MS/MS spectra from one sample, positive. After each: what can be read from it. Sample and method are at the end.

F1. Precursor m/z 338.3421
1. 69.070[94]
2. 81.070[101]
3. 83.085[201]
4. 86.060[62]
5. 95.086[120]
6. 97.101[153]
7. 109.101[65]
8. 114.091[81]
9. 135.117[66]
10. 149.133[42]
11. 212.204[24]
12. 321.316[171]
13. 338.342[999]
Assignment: The ion is C22H44NO+. Possibly formed in the source. Estimated probability 1.00. RT 1159 s.
Assigned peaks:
  69.070 = C5H9+
  81.070 = C6H9+
  83.085 = C6H11+
  86.060 = C4H8NO+
  95.086 = C7H11+
  97.101 = C7H13+
  109.101 = C8H13+
  114.091 = C6H12NO+
  135.117 = C10H15+
  149.133 = C11H17+
  321.316 = C22H41O+ (NH3 lost)
  338.342 = C22H44NO+ precursor

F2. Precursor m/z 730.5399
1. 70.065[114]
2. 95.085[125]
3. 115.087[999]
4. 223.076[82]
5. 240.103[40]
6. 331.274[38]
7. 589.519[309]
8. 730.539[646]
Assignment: Fragments are those of a phosphatidylethanolamine. Mass fits PE 35:2, C40H76NO8P, as [M+H]+. RT 1163 s.
Assigned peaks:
  70.065 = C4H8N+
  95.085 = C7H11+
  223.076 = C15H11O2+
  589.519 = C38H69O4+
  730.539 = C40H77NO8P+ precursor

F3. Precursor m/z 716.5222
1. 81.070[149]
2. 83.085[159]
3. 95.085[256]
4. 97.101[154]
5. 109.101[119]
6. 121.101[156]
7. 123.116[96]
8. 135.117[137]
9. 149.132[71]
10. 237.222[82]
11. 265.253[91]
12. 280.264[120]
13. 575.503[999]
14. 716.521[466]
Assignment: Level 3: PE 34:2 | C39H74NO8P | [M+H]+. RT 1146 s.
Assigned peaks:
  81.070 = C6H9+
  83.085 = C6H11+
  95.085 = C7H11+
  97.101 = C7H13+
  109.101 = C8H13+
  121.101 = C9H13+
  123.116 = C9H15+
  135.117 = C10H15+
  149.132 = C11H17+
  237.222 = C16H29O+
  265.253 = C18H33O+
  280.264 = C18H34NO+
  575.503 = C37H67O4+
  716.521 = C39H75NO8P+ precursor

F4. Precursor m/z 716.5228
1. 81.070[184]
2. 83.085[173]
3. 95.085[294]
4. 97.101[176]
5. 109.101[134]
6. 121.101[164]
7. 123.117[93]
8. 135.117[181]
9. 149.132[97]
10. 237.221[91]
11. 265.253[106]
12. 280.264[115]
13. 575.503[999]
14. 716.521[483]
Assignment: Lipid: PE 34:2 (C39H74NO8P, [M+H]+). RT 1132 s.
Assigned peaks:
  81.070 = C6H9+
  83.085 = C6H11+
  95.085 = C7H11+
  97.101 = C7H13+
  109.101 = C8H13+
  121.101 = C9H13+
  123.117 = C9H15+
  135.117 = C10H15+
  149.132 = C11H17+
  237.221 = C16H29O+
  265.253 = C18H33O+
  280.264 = C18H34NO+
  575.503 = C37H67O4+
  716.521 = C39H75NO8P+ precursor

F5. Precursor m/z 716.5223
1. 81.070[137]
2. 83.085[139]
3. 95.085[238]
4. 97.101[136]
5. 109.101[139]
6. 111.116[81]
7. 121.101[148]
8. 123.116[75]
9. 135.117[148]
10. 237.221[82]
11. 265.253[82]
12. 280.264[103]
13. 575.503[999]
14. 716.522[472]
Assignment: Lipid: PE 34:2 (C39H74NO8P, [M+H]+). RT 1161 s.
Assigned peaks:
  81.070 = C6H9+
  83.085 = C6H11+
  95.085 = C7H11+
  97.101 = C7H13+
  109.101 = C8H13+
  111.116 = C8H15+
  121.101 = C9H13+
  123.116 = C9H15+
  135.117 = C10H15+
  237.221 = C16H29O+
  265.253 = C18H33O+
  280.264 = C18H34NO+
  575.503 = C37H67O4+
  716.522 = C39H75NO8P+ precursor

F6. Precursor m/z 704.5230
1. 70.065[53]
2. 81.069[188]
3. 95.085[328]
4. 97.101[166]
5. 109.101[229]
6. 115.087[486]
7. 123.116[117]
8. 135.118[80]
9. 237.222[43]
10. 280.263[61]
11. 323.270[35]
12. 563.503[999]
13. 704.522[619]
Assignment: Level 3: PE 33:1 | C38H74NO8P | [M+H]+. RT 1128 s.
Assigned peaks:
  70.065 = C4H8N+
  81.069 = C6H9+
  95.085 = C7H11+
  97.101 = C7H13+
  109.101 = C8H13+
  123.116 = C9H15+
  237.222 = C16H29O+
  280.263 = C18H34NO+
  563.503 = C36H67O4+
  704.522 = C38H75NO8P+ precursor

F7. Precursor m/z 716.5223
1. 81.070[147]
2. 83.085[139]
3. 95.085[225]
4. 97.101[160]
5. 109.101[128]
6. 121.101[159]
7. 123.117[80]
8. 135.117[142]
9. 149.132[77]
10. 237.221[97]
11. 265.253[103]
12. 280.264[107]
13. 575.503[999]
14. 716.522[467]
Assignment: Level 3: PE 34:2 | C39H74NO8P | [M+H]+. RT 1162 s.
Assigned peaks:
  81.070 = C6H9+
  83.085 = C6H11+
  95.085 = C7H11+
  97.101 = C7H13+
  109.101 = C8H13+
  121.101 = C9H13+
  123.117 = C9H15+
  135.117 = C10H15+
  149.132 = C11H17+
  237.221 = C16H29O+
  265.253 = C18H33O+
  280.264 = C18H34NO+
  575.503 = C37H67O4+
  716.522 = C39H75NO8P+ precursor

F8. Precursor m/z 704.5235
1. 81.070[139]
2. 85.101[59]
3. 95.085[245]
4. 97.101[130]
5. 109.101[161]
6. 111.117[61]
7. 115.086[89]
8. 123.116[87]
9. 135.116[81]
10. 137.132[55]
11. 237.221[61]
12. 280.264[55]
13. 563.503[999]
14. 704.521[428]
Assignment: Level 3: PE 33:1 | C38H74NO8P | [M+H]+. RT 1144 s.
Assigned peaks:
  81.070 = C6H9+
  85.101 = C6H13+
  95.085 = C7H11+
  97.101 = C7H13+
  109.101 = C8H13+
  111.117 = C8H15+
  123.116 = C9H15+
  135.116 = C10H15+
  137.132 = C10H17+
  237.221 = C16H29O+
  280.264 = C18H34NO+
  563.503 = C36H67O4+
  704.521 = C38H75NO8P+ precursor

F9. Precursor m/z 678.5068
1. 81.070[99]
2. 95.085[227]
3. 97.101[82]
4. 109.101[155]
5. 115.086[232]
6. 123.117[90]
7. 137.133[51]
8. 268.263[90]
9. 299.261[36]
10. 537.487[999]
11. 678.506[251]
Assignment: phosphatidylethanolamine; PE 31:0; C36H72NO8P; [M+H]+. RT 1118 s.
Assigned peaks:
  81.070 = C6H9+
  95.085 = C7H11+
  97.101 = C7H13+
  109.101 = C8H13+
  123.117 = C9H15+
  137.133 = C10H17+
  268.263 = C17H34NO+
  537.487 = C34H65O4+
  678.506 = C36H73NO8P+ precursor

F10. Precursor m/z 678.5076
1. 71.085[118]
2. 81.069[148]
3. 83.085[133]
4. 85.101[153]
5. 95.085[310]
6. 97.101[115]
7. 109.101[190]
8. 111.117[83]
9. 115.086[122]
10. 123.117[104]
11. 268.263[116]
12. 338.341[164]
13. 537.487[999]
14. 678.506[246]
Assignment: PE 31:0, C36H72NO8P, [M+H]+; phosphatidylethanolamine by its class-specific fragments. RT 1140 s.
Assigned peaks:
  71.085 = C5H11+
  81.069 = C6H9+
  83.085 = C6H11+
  85.101 = C6H13+
  95.085 = C7H11+
  97.101 = C7H13+
  109.101 = C8H13+
  111.117 = C8H15+
  123.117 = C9H15+
  268.263 = C17H34NO+
  338.341 = C22H44NO+
  537.487 = C34H65O4+
  678.506 = C36H73NO8P+ precursor

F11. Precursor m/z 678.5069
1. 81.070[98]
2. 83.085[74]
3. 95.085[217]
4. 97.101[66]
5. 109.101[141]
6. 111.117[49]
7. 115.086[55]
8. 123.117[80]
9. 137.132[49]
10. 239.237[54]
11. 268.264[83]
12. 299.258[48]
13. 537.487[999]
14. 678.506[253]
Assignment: phosphatidylethanolamine; PE 31:0; C36H72NO8P; [M+H]+. RT 1156 s.
Assigned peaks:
  81.070 = C6H9+
  83.085 = C6H11+
  95.085 = C7H11+
  97.101 = C7H13+
  109.101 = C8H13+
  111.117 = C8H15+
  123.117 = C9H15+
  137.132 = C10H17+
  239.237 = C16H31O+
  268.264 = C17H34NO+
  299.258 = C18H35O3+
  537.487 = C34H65O4+
  678.506 = C36H73NO8P+ precursor

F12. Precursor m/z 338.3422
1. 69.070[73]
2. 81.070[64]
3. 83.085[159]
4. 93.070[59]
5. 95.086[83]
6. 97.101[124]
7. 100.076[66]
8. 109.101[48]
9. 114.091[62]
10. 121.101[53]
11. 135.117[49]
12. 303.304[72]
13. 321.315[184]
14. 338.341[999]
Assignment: The ion is C22H44NO+. Possibly formed in the source. Estimated probability 1.00. RT 1144 s.
Assigned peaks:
  69.070 = C5H9+
  81.070 = C6H9+
  83.085 = C6H11+
  93.070 = C7H9+
  95.086 = C7H11+
  97.101 = C7H13+
  100.076 = C5H10NO+
  109.101 = C8H13+
  114.091 = C6H12NO+
  121.101 = C9H13+
  135.117 = C10H15+
  303.304 = C22H39+ (H2O + NH3 lost)
  321.315 = C22H41O+ (NH3 lost)
  338.341 = C22H44NO+ precursor

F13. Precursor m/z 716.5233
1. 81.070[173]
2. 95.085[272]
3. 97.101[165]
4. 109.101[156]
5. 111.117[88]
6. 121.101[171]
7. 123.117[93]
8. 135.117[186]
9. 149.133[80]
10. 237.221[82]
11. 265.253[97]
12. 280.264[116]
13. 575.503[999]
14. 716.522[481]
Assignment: Lipid: PE 34:2 (C39H74NO8P, [M+H]+). Only the total of carbons and double bonds is known. RT 1133 s.
Assigned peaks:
  81.070 = C6H9+
  95.085 = C7H11+
  97.101 = C7H13+
  109.101 = C8H13+
  111.117 = C8H15+
  121.101 = C9H13+
  123.117 = C9H15+
  135.117 = C10H15+
  149.133 = C11H17+
  237.221 = C16H29O+
  265.253 = C18H33O+
  280.264 = C18H34NO+
  575.503 = C37H67O4+
  716.522 = C39H75NO8P+ precursor

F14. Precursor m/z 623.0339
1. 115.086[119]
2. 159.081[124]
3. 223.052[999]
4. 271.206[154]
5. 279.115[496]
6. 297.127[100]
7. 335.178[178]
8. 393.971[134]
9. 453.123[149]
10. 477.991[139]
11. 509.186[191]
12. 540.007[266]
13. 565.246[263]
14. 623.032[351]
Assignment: Unknown. RT 1141 s.

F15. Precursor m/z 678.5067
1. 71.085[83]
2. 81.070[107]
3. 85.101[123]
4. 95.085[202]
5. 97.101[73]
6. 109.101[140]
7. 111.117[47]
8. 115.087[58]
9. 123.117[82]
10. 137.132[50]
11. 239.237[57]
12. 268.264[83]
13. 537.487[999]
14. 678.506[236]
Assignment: [M+H]+ of PE 31:0, C36H72NO8P (rule-based lipid annotation). RT 1157 s.
Assigned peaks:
  71.085 = C5H11+
  81.070 = C6H9+
  85.101 = C6H13+
  95.085 = C7H11+
  97.101 = C7H13+
  109.101 = C8H13+
  111.117 = C8H15+
  123.117 = C9H15+
  137.132 = C10H17+
  239.237 = C16H31O+
  268.264 = C17H34NO+
  537.487 = C34H65O4+
  678.506 = C36H73NO8P+ precursor

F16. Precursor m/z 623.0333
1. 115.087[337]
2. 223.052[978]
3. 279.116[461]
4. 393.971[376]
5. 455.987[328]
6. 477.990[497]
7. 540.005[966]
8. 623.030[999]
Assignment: No annotation. RT 1144 s.

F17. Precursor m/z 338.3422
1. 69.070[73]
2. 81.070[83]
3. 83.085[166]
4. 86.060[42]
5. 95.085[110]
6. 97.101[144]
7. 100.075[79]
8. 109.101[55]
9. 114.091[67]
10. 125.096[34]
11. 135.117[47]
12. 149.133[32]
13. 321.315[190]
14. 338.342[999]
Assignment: C22H43NO, [M+H]+: FA 22:1 amide or an isomer (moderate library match). RT 1129 s.
Assigned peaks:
  69.070 = C5H9+
  81.070 = C6H9+
  83.085 = C6H11+
  95.085 = C7H11+
  97.101 = C7H13+
  100.075 = C5H10NO+
  109.101 = C8H13+
  114.091 = C6H12NO+
  135.117 = C10H15+
  149.133 = C11H17+
  321.315 = C22H41O+ (NH3 lost)
  338.342 = C22H44NO+ precursor

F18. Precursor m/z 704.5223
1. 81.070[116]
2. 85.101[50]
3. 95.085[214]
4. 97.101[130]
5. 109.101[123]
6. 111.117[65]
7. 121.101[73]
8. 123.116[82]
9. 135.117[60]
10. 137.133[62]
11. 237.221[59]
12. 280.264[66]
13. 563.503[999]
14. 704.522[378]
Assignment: Fragments are those of a phosphatidylethanolamine. Mass fits PE 33:1, C38H74NO8P, as [M+H]+. RT 1155 s.
Assigned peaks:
  81.070 = C6H9+
  85.101 = C6H13+
  95.085 = C7H11+
  97.101 = C7H13+
  109.101 = C8H13+
  111.117 = C8H15+
  121.101 = C9H13+
  123.116 = C9H15+
  135.117 = C10H15+
  137.133 = C10H17+
  237.221 = C16H29O+
  280.264 = C18H34NO+
  563.503 = C36H67O4+
  704.522 = C38H75NO8P+ precursor

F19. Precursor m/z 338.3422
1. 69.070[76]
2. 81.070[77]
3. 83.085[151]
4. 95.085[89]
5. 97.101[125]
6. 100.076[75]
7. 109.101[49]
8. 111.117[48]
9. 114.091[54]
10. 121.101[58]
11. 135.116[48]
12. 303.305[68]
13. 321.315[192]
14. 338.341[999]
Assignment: C22H43NO, [M+H]+: FA 22:1 amide or an isomer (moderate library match). RT 1130 s.
Assigned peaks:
  69.070 = C5H9+
  81.070 = C6H9+
  83.085 = C6H11+
  95.085 = C7H11+
  97.101 = C7H13+
  100.076 = C5H10NO+
  109.101 = C8H13+
  111.117 = C8H15+
  114.091 = C6H12NO+
  121.101 = C9H13+
  135.116 = C10H15+
  303.305 = C22H39+ (H2O + NH3 lost)
  321.315 = C22H41O+ (NH3 lost)
  338.341 = C22H44NO+ precursor

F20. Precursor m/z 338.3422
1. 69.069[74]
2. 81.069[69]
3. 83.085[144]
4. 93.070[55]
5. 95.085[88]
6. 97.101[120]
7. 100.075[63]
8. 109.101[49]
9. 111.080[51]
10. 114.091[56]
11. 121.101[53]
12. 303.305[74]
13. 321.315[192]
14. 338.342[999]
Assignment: The ion is C22H44NO+. Estimated probability 1.00. RT 1132 s.
Assigned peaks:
  69.069 = C5H9+
  81.069 = C6H9+
  83.085 = C6H11+
  93.070 = C7H9+
  95.085 = C7H11+
  97.101 = C7H13+
  100.075 = C5H10NO+
  109.101 = C8H13+
  111.080 = C7H11O+
  114.091 = C6H12NO+
  121.101 = C9H13+
  303.305 = C22H39+ (H2O + NH3 lost)
  321.315 = C22H41O+ (NH3 lost)
  338.342 = C22H44NO+ precursor

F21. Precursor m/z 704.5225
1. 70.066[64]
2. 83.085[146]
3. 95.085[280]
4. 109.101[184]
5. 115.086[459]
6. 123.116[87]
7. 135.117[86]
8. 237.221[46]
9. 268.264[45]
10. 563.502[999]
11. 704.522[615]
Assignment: Level 3: PE 33:1 | C38H74NO8P | [M+H]+. Sum composition; the individual chains are not resolved. RT 1130 s.
Assigned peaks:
  70.066 = C4H8N+
  83.085 = C6H11+
  95.085 = C7H11+
  109.101 = C8H13+
  123.116 = C9H15+
  135.117 = C10H15+
  237.221 = C16H29O+
  268.264 = C17H34NO+
  563.502 = C36H67O4+
  704.522 = C38H75NO8P+ precursor

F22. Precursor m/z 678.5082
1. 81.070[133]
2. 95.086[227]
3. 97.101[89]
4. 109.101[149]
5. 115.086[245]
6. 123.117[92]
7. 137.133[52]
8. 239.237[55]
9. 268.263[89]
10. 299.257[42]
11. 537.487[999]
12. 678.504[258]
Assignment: Fragments are those of a phosphatidylethanolamine. Mass fits PE 31:0, C36H72NO8P, as [M+H]+. RT 1117 s.
Assigned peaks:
  81.070 = C6H9+
  95.086 = C7H11+
  97.101 = C7H13+
  109.101 = C8H13+
  123.117 = C9H15+
  137.133 = C10H17+
  239.237 = C16H31O+
  268.263 = C17H34NO+
  299.257 = C18H35O3+
  537.487 = C34H65O4+
  678.504 = C36H73NO8P+ precursor

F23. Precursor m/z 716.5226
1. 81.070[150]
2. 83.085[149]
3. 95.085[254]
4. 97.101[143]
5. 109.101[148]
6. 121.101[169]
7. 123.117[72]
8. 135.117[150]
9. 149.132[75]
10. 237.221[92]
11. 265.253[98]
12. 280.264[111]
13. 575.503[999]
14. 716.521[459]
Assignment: phosphatidylethanolamine; PE 34:2; C39H74NO8P; [M+H]+. RT 1131 s.
Assigned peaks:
  81.070 = C6H9+
  83.085 = C6H11+
  95.085 = C7H11+
  97.101 = C7H13+
  109.101 = C8H13+
  121.101 = C9H13+
  123.117 = C9H15+
  135.117 = C10H15+
  149.132 = C11H17+
  237.221 = C16H29O+
  265.253 = C18H33O+
  280.264 = C18H34NO+
  575.503 = C37H67O4+
  716.521 = C39H75NO8P+ precursor

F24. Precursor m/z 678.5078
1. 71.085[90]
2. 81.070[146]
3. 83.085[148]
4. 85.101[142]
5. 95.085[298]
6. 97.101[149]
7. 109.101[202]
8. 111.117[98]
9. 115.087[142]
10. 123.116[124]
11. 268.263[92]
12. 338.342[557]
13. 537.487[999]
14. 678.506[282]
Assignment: Fragments are those of a phosphatidylethanolamine. Mass fits PE 31:0, C36H72NO8P, as [M+H]+. RT 1131 s.
Assigned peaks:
  71.085 = C5H11+
  81.070 = C6H9+
  83.085 = C6H11+
  85.101 = C6H13+
  95.085 = C7H11+
  97.101 = C7H13+
  109.101 = C8H13+
  111.117 = C8H15+
  123.116 = C9H15+
  268.263 = C17H34NO+
  338.342 = C22H44NO+
  537.487 = C34H65O4+
  678.506 = C36H73NO8P+ precursor

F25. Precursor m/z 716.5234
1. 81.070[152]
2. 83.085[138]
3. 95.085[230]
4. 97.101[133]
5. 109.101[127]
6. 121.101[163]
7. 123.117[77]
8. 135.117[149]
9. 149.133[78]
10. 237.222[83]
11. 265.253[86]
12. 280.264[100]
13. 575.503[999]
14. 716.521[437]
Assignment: PE 34:2, C39H74NO8P, [M+H]+; phosphatidylethanolamine by its class-specific fragments. RT 1147 s.
Assigned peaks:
  81.070 = C6H9+
  83.085 = C6H11+
  95.085 = C7H11+
  97.101 = C7H13+
  109.101 = C8H13+
  121.101 = C9H13+
  123.117 = C9H15+
  135.117 = C10H15+
  149.133 = C11H17+
  237.222 = C16H29O+
  265.253 = C18H33O+
  280.264 = C18H34NO+
  575.503 = C37H67O4+
  716.521 = C39H75NO8P+ precursor

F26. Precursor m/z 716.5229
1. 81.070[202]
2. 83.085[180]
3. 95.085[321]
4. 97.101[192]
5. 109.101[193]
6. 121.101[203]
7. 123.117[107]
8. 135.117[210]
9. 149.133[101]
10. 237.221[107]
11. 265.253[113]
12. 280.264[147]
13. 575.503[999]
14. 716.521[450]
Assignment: PE 34:2, C39H74NO8P, [M+H]+; phosphatidylethanolamine by its class-specific fragments. RT 1148 s.
Assigned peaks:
  81.070 = C6H9+
  83.085 = C6H11+
  95.085 = C7H11+
  97.101 = C7H13+
  109.101 = C8H13+
  121.101 = C9H13+
  123.117 = C9H15+
  135.117 = C10H15+
  149.133 = C11H17+
  237.221 = C16H29O+
  265.253 = C18H33O+
  280.264 = C18H34NO+
  575.503 = C37H67O4+
  716.521 = C39H75NO8P+ precursor

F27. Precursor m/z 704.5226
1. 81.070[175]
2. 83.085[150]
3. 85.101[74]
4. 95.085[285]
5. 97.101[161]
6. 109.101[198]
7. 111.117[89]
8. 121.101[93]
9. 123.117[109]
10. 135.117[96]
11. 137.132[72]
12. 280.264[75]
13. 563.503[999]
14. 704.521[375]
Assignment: Level 3: PE 33:1 | C38H74NO8P | [M+H]+. RT 1158 s.
Assigned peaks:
  81.070 = C6H9+
  83.085 = C6H11+
  85.101 = C6H13+
  95.085 = C7H11+
  97.101 = C7H13+
  109.101 = C8H13+
  111.117 = C8H15+
  121.101 = C9H13+
  123.117 = C9H15+
  135.117 = C10H15+
  137.132 = C10H17+
  280.264 = C18H34NO+
  563.503 = C36H67O4+
  704.521 = C38H75NO8P+ precursor

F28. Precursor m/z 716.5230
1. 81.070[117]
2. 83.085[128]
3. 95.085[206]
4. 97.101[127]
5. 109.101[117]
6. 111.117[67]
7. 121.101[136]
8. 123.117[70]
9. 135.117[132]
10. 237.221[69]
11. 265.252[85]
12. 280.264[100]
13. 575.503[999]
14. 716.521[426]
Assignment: Lipid: PE 34:2 (C39H74NO8P, [M+H]+). RT 1118 s.
Assigned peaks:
  81.070 = C6H9+
  83.085 = C6H11+
  95.085 = C7H11+
  97.101 = C7H13+
  109.101 = C8H13+
  111.117 = C8H15+
  121.101 = C9H13+
  123.117 = C9H15+
  135.117 = C10H15+
  237.221 = C16H29O+
  265.252 = C18H33O+
  280.264 = C18H34NO+
  575.503 = C37H67O4+
  716.521 = C39H75NO8P+ precursor

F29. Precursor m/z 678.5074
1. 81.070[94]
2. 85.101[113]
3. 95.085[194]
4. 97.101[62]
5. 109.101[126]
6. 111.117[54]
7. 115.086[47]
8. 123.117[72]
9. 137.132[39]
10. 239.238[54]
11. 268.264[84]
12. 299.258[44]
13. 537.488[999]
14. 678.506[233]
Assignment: Lipid: PE 31:0 (C36H72NO8P, [M+H]+). RT 1154 s.
Assigned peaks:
  81.070 = C6H9+
  85.101 = C6H13+
  95.085 = C7H11+
  97.101 = C7H13+
  109.101 = C8H13+
  111.117 = C8H15+
  123.117 = C9H15+
  239.238 = C16H31O+
  268.264 = C17H34NO+
  299.258 = C18H35O3+
  537.488 = C34H65O4+
  678.506 = C36H73NO8P+ precursor

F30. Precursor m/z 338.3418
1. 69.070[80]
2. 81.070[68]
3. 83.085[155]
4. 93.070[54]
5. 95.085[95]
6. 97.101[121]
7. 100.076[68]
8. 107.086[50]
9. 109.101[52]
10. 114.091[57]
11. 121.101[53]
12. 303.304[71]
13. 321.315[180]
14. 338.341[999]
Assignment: The ion is C22H44NO+. Possibly formed in the source. Estimated probability 1.00. RT 1146 s.
Assigned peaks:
  69.070 = C5H9+
  81.070 = C6H9+
  83.085 = C6H11+
  93.070 = C7H9+
  95.085 = C7H11+
  97.101 = C7H13+
  100.076 = C5H10NO+
  107.086 = C8H11+
  109.101 = C8H13+
  114.091 = C6H12NO+
  121.101 = C9H13+
  303.304 = C22H39+ (H2O + NH3 lost)
  321.315 = C22H41O+ (NH3 lost)
  338.341 = C22H44NO+ precursor

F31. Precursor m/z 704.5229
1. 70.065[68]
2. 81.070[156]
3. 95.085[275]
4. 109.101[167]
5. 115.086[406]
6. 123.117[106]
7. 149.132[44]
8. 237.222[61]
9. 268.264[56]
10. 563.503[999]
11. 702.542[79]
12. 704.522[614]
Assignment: phosphatidylethanolamine; PE 33:1; C38H74NO8P; [M+H]+. RT 1127 s.
Assigned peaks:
  70.065 = C4H8N+
  81.070 = C6H9+
  95.085 = C7H11+
  109.101 = C8H13+
  123.117 = C9H15+
  149.132 = C11H17+
  237.222 = C16H29O+
  268.264 = C17H34NO+
  563.503 = C36H67O4+
  704.522 = C38H75NO8P+ precursor

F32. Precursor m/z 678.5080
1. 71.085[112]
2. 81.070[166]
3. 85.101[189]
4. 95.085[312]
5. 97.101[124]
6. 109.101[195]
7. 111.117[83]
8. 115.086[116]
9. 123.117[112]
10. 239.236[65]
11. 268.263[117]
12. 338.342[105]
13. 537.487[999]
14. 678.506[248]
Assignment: Lipid: PE 31:0 (C36H72NO8P, [M+H]+). RT 1141 s.
Assigned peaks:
  71.085 = C5H11+
  81.070 = C6H9+
  85.101 = C6H13+
  95.085 = C7H11+
  97.101 = C7H13+
  109.101 = C8H13+
  111.117 = C8H15+
  123.117 = C9H15+
  239.236 = C16H31O+
  268.263 = C17H34NO+
  338.342 = C22H44NO+
  537.487 = C34H65O4+
  678.506 = C36H73NO8P+ precursor

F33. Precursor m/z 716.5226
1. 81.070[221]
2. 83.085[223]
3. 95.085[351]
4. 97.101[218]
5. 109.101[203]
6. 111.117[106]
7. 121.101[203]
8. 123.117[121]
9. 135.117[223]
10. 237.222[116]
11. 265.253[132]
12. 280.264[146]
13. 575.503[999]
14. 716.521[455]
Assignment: [M+H]+ of PE 34:2, C39H74NO8P (rule-based lipid annotation). RT 1164 s.
Assigned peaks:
  81.070 = C6H9+
  83.085 = C6H11+
  95.085 = C7H11+
  97.101 = C7H13+
  109.101 = C8H13+
  111.117 = C8H15+
  121.101 = C9H13+
  123.117 = C9H15+
  135.117 = C10H15+
  237.222 = C16H29O+
  265.253 = C18H33O+
  280.264 = C18H34NO+
  575.503 = C37H67O4+
  716.521 = C39H75NO8P+ precursor

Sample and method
Organism: Vibrio
MS platform: impact II
Study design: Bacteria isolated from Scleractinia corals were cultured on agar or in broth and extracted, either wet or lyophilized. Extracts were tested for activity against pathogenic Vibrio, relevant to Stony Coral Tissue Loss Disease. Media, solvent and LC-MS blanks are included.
Extract: Wet
Medium: agar
Strain: Of-T6-17
Title: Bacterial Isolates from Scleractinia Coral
